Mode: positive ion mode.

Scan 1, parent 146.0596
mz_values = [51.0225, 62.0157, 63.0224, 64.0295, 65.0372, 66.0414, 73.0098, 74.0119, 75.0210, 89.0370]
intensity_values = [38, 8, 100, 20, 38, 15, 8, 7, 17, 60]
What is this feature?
Ion formula C9H8NO+; adduct and structure open. Class: Indoles and derivatives. It comes off at 1.4 min.
Peak assignments: 89.0370 = C7H5+ (C2H3NO lost); 65.0372 = C5H5+ (C4H3NO lost); 63.0224 = C5H3+ (C4H5NO lost); 51.0225 = C4H3+ (C5H5NO lost)

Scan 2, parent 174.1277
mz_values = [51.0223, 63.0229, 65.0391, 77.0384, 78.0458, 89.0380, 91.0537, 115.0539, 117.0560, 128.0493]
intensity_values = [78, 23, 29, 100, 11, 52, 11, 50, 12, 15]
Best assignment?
C12H15N, [M+H]+: 2,2,4-Trimethyl-1,2-dihydroquinoline or an isomer (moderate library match). CC1=CC(C)(C)Nc2ccccc21. Class: Organoheterocyclic compounds > Quinolines and derivatives. It comes off at 2.4 min.
Peak assignments: 115.0539 = C9H7+ (C3H9N lost); 91.0537 = C7H7+ (C5H9N lost); 89.0380 = C7H5+ (C5H11N lost); 77.0384 = C6H5+ (C6H11N lost); 65.0391 = C5H5+; 63.0229 = C5H3+; 51.0223 = C4H3+

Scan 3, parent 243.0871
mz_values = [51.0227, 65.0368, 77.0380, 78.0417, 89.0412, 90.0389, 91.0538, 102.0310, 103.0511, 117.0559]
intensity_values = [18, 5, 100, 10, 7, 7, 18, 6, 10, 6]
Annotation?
[M+H]+ of C12H10N4O2. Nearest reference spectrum lumichrome, Cc1cc2nc3nc(O)nc(O)c3nc2cc1C; the fit is partial, so an isomer is as likely. (Organoheterocyclic compounds / Pteridines and derivatives). It comes off at 1.3 min.
Peak assignments: 91.0538 = C7H7+; 77.0380 = C6H5+; 65.0368 = C5H5+; 51.0227 = C4H3+

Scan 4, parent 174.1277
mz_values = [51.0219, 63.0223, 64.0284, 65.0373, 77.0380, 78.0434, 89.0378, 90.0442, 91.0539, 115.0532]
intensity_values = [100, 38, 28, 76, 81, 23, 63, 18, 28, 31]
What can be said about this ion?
Ion formula C12H16N+; adduct and structure open. It comes off at 2.4 min.
Peak assignments: 115.0532 = C9H7+ (C3H9N lost); 91.0539 = C7H7+ (C5H9N lost); 89.0378 = C7H5+ (C5H11N lost); 77.0380 = C6H5+ (C6H11N lost); 65.0373 = C5H5+; 63.0223 = C5H3+; 51.0219 = C4H3+

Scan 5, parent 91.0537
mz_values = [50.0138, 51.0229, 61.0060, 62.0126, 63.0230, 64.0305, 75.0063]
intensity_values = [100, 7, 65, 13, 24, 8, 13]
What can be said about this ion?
Ion formula probably C7H7+. It comes off at 1.4 min.
Peak assignments: 63.0230 = C5H3+ (C2H4 lost); 51.0229 = C4H3+ (C3H4 lost)

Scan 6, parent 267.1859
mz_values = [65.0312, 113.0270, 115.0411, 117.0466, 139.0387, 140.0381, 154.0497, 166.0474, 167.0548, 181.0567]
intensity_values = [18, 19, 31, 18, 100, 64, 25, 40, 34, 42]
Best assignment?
No confident match or formula. It comes off at 1.7 min.

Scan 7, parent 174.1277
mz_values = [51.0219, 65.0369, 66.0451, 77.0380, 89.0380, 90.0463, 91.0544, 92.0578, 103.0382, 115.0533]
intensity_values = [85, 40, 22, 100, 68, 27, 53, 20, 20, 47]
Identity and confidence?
Ion formula C12H16N+; adduct and structure open. It comes off at 2.5 min.
Peak assignments: 115.0533 = C9H7+ (C3H9N lost); 91.0544 = C7H7+ (C5H9N lost); 89.0380 = C7H5+ (C5H11N lost); 77.0380 = C6H5+ (C6H11N lost); 65.0369 = C5H5+; 51.0219 = C4H3+

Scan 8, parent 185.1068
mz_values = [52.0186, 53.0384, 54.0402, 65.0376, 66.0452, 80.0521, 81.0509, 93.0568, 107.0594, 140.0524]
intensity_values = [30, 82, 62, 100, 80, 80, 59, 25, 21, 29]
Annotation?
Likely formula C12H12N2 ([M+H]+, ion C12H13N2+). It comes off at 1.8 min.
Peak assignments: 107.0594 = C6H7N2+ (C6H6 lost); 65.0376 = C5H5+; 53.0384 = C4H5+; 52.0186 = C3H2N+

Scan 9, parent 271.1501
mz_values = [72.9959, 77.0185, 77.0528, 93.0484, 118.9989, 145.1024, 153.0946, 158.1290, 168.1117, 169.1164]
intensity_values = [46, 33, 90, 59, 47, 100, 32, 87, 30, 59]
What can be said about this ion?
No confident match or formula. It comes off at 1.5 min.

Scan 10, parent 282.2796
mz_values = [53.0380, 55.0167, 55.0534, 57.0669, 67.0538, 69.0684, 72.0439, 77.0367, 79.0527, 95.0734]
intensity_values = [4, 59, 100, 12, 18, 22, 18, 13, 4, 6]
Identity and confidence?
Ion formula C18H36NO+; adduct and structure open. Class: Fatty Acyls. May be an in-source fragment. It comes off at 3.0 min.
Peak assignments: 79.0527 = C6H7+; 77.0367 = C6H5+; 72.0439 = C3H6NO+; 69.0684 = C5H9+; 67.0538 = C5H7+; 55.0534 = C4H7+; 55.0167 = C3H3O+; 53.0380 = C4H5+

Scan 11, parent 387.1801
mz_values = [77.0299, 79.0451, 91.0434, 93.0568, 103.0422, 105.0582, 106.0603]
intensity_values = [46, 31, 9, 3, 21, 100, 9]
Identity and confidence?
No confident match or formula. It comes off at 1.9 min.

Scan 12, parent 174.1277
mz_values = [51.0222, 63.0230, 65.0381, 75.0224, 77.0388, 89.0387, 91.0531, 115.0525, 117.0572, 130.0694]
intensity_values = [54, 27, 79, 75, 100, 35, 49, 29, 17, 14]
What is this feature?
[M+H]+ of C12H15N. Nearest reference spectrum 2,2,4-Trimethyl-1,2-dihydroquinoline, CC1=CC(C)(C)Nc2ccccc21; the fit is partial, so an isomer is as likely. (Organoheterocyclic compounds > Quinolines and derivatives). It comes off at 2.4 min.
Peak assignments: 115.0525 = C9H7+ (C3H9N lost); 91.0531 = C7H7+ (C5H9N lost); 89.0387 = C7H5+ (C5H11N lost); 77.0388 = C6H5+ (C6H11N lost); 65.0381 = C5H5+; 63.0230 = C5H3+; 51.0222 = C4H3+

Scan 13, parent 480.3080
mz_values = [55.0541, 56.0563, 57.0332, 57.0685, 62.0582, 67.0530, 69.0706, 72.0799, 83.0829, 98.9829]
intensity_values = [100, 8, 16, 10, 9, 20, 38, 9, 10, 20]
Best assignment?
Ion formula C23H47NO7P+; adduct and structure open. Class: Glycerophospholipids. It comes off at 2.3 min.
Peak assignments: 98.9829 = H4O4P+; 72.0799 = C4H10N+; 69.0706 = C5H9+; 67.0530 = C5H7+; 57.0685 = C4H9+; 57.0332 = C3H5O+; 55.0541 = C4H7+

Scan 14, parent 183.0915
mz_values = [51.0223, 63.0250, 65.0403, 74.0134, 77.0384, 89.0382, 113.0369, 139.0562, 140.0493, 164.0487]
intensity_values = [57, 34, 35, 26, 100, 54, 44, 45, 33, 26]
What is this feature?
Likely formula C12H10N2 ([M+H]+, ion C12H11N2+). It comes off at 1.7 min.
Possible structures for C12H10N2 [M+H]+ (probability): 5,10-dihydrophenazine, c1ccc2c(c1)Nc1ccccc1N2: 0.07; 9H-carbazol-3-amine, Nc1ccc2[nH]c3ccccc3c2c1: 0.05; none of these: 0.88
Peak assignments: 140.0493 = C10H6N+ (C2H5N lost); 113.0369 = C9H5+ (C3H6N2 lost); 89.0382 = C7H5+ (C5H6N2 lost); 77.0384 = C6H5+; 51.0223 = C4H3+

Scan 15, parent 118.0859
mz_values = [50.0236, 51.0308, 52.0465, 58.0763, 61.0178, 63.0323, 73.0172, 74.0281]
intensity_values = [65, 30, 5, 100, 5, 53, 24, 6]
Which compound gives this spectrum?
Ion formula C5H12NO2+; adduct and structure open. It comes off at 1.6 min.

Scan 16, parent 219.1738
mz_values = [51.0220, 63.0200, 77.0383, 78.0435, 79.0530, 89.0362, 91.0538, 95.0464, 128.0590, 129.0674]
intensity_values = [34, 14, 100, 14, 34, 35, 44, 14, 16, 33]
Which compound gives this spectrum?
Ion formula C15H23O+; adduct and structure open. It comes off at 1.8 min.
Peak assignments: 91.0538 = C7H7+; 79.0530 = C6H7+; 77.0383 = C6H5+; 51.0220 = C4H3+

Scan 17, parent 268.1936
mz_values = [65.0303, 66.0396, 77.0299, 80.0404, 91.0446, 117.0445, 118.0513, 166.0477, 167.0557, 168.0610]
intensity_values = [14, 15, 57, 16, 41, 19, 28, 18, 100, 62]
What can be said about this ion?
Unassigned. It comes off at 1.9 min.

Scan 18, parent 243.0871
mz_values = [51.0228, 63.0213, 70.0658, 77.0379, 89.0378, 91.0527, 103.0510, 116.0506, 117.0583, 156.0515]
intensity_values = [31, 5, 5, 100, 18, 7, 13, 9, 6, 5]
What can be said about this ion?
Level 2: lumichrome | C12H10N4O2 | [M+H]+ | Cc1cc2nc3nc(O)nc(O)c3nc2cc1C. Class: Pteridines and derivatives. It comes off at 1.3 min.
Peak assignments: 116.0506 = C8H6N+; 91.0527 = C7H7+; 89.0378 = C7H5+; 77.0379 = C6H5+ phenyl; 63.0213 = C5H3+; 51.0228 = C4H3+

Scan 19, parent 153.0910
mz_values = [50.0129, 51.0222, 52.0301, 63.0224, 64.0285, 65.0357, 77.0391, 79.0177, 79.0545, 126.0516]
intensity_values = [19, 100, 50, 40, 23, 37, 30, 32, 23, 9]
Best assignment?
Likely formula C9H12O2 ([M+H]+, ion C9H13O2+). It comes off at 1.2 min.
Possible structures for C9H12O2 [M+H]+ (probability): Cumene hydroperoxide, CC(C)(OO)c1ccccc1: 0.29; ethylperoxymethylbenzene, CCOOCc1ccccc1: 0.04; none of these: 0.67
Peak assignments: 79.0545 = C6H7+ (C3H6O2 lost); 79.0177 = C5H3O+ (C4H10O lost); 77.0391 = C6H5+ (C3H8O2 lost); 63.0224 = C5H3+ (C4H10O2 lost); 51.0222 = C4H3+

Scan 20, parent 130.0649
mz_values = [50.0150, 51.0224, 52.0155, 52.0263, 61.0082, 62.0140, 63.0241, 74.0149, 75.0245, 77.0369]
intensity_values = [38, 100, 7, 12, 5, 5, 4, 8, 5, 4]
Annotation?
Neutral formula C9H7N ([M+H]+); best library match Quinoline, SMILES c1ccc2ncccc2c1. (Organoheterocyclic compounds / Quinolines and derivatives). It comes off at 1.3 min.
Peak assignments: 77.0369 = C6H5+ phenyl; 63.0241 = C5H3+ (C4H5N lost); 51.0224 = C4H3+ (C5H5N lost)

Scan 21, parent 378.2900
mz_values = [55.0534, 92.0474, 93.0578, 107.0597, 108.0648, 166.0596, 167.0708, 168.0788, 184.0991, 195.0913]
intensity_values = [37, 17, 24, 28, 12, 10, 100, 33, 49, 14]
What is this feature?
Not annotated. It comes off at 2.4 min.

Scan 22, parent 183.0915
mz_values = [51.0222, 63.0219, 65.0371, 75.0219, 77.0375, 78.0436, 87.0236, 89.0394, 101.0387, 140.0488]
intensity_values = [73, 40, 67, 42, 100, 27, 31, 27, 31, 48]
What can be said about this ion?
Likely formula C12H10N2 ([M+H]+, ion C12H11N2+). It comes off at 1.7 min.
Possible structures for C12H10N2 [M+H]+ (probability): 5,10-dihydrophenazine, c1ccc2c(c1)Nc1ccccc1N2: 0.07; 9H-carbazol-3-amine, Nc1ccc2[nH]c3ccccc3c2c1: 0.05; none of these: 0.88
Peak assignments: 140.0488 = C10H6N+ (C2H5N lost); 101.0387 = C8H5+ (C4H6N2 lost); 89.0394 = C7H5+ (C5H6N2 lost); 77.0375 = C6H5+; 65.0371 = C5H5+; 63.0219 = C5H3+; 51.0222 = C4H3+

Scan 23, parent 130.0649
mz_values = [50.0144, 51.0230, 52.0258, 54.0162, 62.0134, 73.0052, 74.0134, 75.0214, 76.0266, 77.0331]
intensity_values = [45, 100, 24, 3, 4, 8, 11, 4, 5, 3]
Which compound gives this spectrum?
Neutral formula C9H7N ([M+H]+); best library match Quinoline, SMILES c1ccc2ncccc2c1. (Quinolines and derivatives). It comes off at 1.2 min.
Peak assignments: 51.0230 = C4H3+ (C5H5N lost)

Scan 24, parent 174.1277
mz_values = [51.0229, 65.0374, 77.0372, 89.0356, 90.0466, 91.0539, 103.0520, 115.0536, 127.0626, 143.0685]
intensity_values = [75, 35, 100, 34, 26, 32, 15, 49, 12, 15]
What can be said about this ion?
Ion formula C12H16N+; adduct and structure open. It comes off at 2.5 min.
Peak assignments: 115.0536 = C9H7+ (C3H9N lost); 91.0539 = C7H7+ (C5H9N lost); 77.0372 = C6H5+ (C6H11N lost); 65.0374 = C5H5+; 51.0229 = C4H3+

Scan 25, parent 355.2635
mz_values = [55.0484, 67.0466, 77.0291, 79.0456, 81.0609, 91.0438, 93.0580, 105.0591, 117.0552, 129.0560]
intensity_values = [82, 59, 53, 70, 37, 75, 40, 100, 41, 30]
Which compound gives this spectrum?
No annotation. It comes off at 1.9 min.

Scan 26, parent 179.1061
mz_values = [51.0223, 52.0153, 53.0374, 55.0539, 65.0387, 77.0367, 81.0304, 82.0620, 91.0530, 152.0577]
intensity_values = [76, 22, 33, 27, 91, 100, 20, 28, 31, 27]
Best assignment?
Ion formula C11H15O2+; adduct and structure open. It comes off at 1.4 min.
Peak assignments: 91.0530 = C7H7+ (C4H8O2 lost); 77.0367 = C6H5+; 65.0387 = C5H5+; 55.0539 = C4H7+; 53.0374 = C4H5+; 51.0223 = C4H3+

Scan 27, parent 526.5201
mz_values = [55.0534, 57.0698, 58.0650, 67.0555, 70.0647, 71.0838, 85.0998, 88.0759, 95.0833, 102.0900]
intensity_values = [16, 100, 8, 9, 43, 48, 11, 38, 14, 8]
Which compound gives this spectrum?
Ion formula C33H68NO3+; adduct and structure open. It comes off at 3.0 min.
Peak assignments: 85.0998 = C6H13+; 71.0838 = C5H11+; 67.0555 = C5H7+; 57.0698 = C4H9+; 55.0534 = C4H7+

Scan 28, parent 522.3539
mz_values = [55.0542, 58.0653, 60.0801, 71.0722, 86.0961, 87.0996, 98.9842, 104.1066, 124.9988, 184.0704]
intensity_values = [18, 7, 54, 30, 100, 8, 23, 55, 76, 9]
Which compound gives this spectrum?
Ion formula C26H53NO7P+; adduct and structure open. Class: Glycerophospholipids. It comes off at 1.6 min.
Peak assignments: 124.9988 = C2H6O4P+; 104.1066 = C5H14NO+; 98.9842 = H4O4P+; 86.0961 = C5H12N+; 60.0801 = C3H10N+; 58.0653 = C3H8N+; 55.0542 = C4H7+

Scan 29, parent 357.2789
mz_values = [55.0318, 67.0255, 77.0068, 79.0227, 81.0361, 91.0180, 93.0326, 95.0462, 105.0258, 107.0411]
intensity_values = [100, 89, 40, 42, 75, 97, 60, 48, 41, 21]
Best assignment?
No annotation. It comes off at 2.2 min.

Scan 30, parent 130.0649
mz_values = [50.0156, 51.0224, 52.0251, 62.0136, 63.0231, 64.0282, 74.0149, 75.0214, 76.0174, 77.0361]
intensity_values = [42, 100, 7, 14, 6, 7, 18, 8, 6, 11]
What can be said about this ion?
Quinoline, C9H7N, [M+H]+, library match (level 2). SMILES c1ccc2ncccc2c1 Isomers are not excluded. Belongs to Quinolines and derivatives. It comes off at 1.2 min.
Peak assignments: 63.0231 = C5H3+ (C4H5N lost); 51.0224 = C4H3+ (C5H5N lost)

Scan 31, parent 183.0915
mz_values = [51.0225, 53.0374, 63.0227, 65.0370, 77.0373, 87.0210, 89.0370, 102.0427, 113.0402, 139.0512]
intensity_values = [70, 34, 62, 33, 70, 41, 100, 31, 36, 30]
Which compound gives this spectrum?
Likely formula C12H10N2 ([M+H]+, ion C12H11N2+). It comes off at 1.7 min.
Possible structures for C12H10N2 [M+H]+ (probability): 5,10-dihydrophenazine, c1ccc2c(c1)Nc1ccccc1N2: 0.07; 9H-carbazol-3-amine, Nc1ccc2[nH]c3ccccc3c2c1: 0.05; none of these: 0.88
Peak assignments: 89.0370 = C7H5+ (C5H6N2 lost); 77.0373 = C6H5+; 65.0370 = C5H5+; 63.0227 = C5H3+; 53.0374 = C4H5+; 51.0225 = C4H3+

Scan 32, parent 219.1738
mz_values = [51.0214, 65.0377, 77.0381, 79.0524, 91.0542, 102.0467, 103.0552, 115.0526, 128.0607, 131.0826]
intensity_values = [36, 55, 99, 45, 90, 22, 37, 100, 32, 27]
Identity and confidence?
Ion formula C15H23O+; adduct and structure open. It comes off at 1.7 min.
Peak assignments: 115.0526 = C9H7+; 103.0552 = C8H7+; 91.0542 = C7H7+; 79.0524 = C6H7+; 77.0381 = C6H5+; 65.0377 = C5H5+; 51.0214 = C4H3+

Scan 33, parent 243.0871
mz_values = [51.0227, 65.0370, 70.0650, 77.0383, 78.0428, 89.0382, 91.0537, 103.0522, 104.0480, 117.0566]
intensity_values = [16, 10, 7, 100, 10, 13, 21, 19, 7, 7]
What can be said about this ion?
Level 3: C12H10N4O2 | [M+H]+ | lumichrome or isomer | Cc1cc2nc3nc(O)nc(O)c3nc2cc1C. Class: Organoheterocyclic compounds > Pteridines and derivatives. It comes off at 1.3 min.
Peak assignments: 104.0480 = C7H6N+; 91.0537 = C7H7+; 89.0382 = C7H5+; 77.0383 = C6H5+; 65.0370 = C5H5+; 51.0227 = C4H3+

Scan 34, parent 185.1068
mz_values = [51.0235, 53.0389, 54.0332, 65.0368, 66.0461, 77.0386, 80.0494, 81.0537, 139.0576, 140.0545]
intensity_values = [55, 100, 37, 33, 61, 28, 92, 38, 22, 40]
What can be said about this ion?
Likely formula C12H12N2 ([M+H]+, ion C12H13N2+). It comes off at 1.8 min.
Peak assignments: 80.0494 = C5H6N+; 77.0386 = C6H5+; 65.0368 = C5H5+; 54.0332 = C3H4N+; 53.0389 = C4H5+; 51.0235 = C4H3+

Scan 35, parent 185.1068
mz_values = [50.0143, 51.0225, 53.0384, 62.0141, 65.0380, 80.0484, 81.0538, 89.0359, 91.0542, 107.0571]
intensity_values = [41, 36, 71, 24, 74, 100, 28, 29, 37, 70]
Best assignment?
Likely formula C12H12N2 ([M+H]+, ion C12H13N2+). It comes off at 1.8 min.
Possible structures for C12H12N2 [M+H]+ (probability): N-Phenyl-1,4-benzenediamine, Nc1ccc(Nc2ccccc2)cc1: 0.35; Hydrazobenzene, c1ccc(NNc2ccccc2)cc1: 0.15; none of these: 0.50
Peak assignments: 91.0542 = C7H7+ (C5H6N2 lost); 80.0484 = C5H6N+; 65.0380 = C5H5+; 53.0384 = C4H5+; 51.0225 = C4H3+

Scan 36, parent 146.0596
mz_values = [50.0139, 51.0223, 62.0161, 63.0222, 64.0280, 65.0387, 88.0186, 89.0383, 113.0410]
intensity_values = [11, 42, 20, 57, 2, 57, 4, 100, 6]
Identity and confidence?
Ion formula C9H8NO+; adduct and structure open. Class: Indoles and derivatives. It comes off at 1.4 min.
Peak assignments: 89.0383 = C7H5+ (C2H3NO lost); 65.0387 = C5H5+ (C4H3NO lost); 63.0222 = C5H3+ (C4H5NO lost); 51.0223 = C4H3+ (C5H5NO lost)

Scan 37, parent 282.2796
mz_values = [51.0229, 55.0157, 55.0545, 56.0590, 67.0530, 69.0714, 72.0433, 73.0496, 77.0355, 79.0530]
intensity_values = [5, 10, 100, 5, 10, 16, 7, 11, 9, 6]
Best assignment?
Ion formula C18H36NO+; adduct and structure open. Class: Fatty Acyls. May be an in-source fragment. It comes off at 2.9 min.
Peak assignments: 79.0530 = C6H7+; 72.0433 = C3H6NO+; 67.0530 = C5H7+; 55.0545 = C4H7+; 51.0229 = C4H3+

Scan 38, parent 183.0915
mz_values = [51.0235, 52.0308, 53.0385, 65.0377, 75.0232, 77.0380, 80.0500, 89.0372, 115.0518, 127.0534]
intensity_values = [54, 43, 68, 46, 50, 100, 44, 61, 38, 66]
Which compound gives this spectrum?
Likely formula C12H10N2 ([M+H]+, ion C12H11N2+). It comes off at 1.7 min.
Possible structures for C12H10N2 [M+H]+ (probability): 5,10-dihydrophenazine, c1ccc2c(c1)Nc1ccccc1N2: 0.19; 9H-carbazol-3-amine, Nc1ccc2[nH]c3ccccc3c2c1: 0.04; none of these: 0.77
Peak assignments: 127.0534 = C10H7+ (C2H4N2 lost); 89.0372 = C7H5+ (C5H6N2 lost); 80.0500 = C5H6N+; 77.0380 = C6H5+; 65.0377 = C5H5+; 53.0385 = C4H5+; 51.0235 = C4H3+

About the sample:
Organism or sample type: Antarctic bacteria
Acquired on: Agilent QTOF
Study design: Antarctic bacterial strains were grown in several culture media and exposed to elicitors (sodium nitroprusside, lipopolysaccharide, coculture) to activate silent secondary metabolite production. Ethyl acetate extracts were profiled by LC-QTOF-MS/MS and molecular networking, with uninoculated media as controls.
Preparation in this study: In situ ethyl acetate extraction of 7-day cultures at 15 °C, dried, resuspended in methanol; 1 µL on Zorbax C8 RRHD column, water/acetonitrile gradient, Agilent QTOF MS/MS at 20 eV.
This injection: medium: CGA
Project: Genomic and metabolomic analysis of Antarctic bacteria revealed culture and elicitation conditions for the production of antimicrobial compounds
